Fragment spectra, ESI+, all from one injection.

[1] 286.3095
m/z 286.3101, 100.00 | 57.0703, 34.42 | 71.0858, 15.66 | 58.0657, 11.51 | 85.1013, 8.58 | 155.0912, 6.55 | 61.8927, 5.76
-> Likely formula C18H39NO ([M+H]+, ion C18H40NO+). Confidence 0.95. It comes off at 2.5 min.
Peaks:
57.0703 = C4H9+
58.0657 = C3H8N+
71.0858 = C5H11+
85.1013 = C6H13+
286.3101 = precursor

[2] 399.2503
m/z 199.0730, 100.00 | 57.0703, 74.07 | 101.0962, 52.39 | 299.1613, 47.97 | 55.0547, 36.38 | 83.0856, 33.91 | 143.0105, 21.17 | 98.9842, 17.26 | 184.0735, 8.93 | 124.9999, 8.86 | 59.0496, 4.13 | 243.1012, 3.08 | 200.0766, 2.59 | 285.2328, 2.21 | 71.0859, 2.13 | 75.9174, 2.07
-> Tri(butoxyethyl)phosphate, CCCCOCCOP(=O)(OCCOCCCC)OCCOCCCC or a close isomer (C18H39O7P, [M+H]+). Confidence 0.96. It comes off at 2.6 min.
Peaks:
55.0547 = C4H7+
57.0703 = C4H9+
59.0496 = C3H7O+
83.0856 = C6H11+
98.9842 = H4O4P+
101.0962 = C6H13O+
124.9999 = C2H6O4P+
143.0105 = C2H8O5P+
199.0730 = C6H16O5P+
299.1613 = C12H28O6P+ (loss of C6H12O)
Candidates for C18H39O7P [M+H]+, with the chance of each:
Tri(butoxyethyl)phosphate, CCCCOCCOP(=O)(OCCOCCCC)OCCOCCCC (0.48)
other (0.52)

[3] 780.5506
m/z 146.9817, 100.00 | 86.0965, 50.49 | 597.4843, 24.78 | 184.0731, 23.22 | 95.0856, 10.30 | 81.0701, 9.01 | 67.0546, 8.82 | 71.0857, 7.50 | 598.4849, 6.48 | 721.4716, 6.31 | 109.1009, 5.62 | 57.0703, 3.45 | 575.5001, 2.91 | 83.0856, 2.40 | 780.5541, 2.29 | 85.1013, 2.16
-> Likely formula C42H80NO8P ([M+Na]+, ion C42H80NNaO8P+). Class: Glycerophospholipids. Confidence 0.96. It comes off at 3.0 min.
Peaks:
67.0546 = C5H7+
71.0857 = C5H11+
81.0701 = C6H9+
86.0965 = C5H12N+
95.0856 = C7H11+
109.1009 = C8H13+
146.9817 = C2H5NaO4P+
780.5541 = precursor
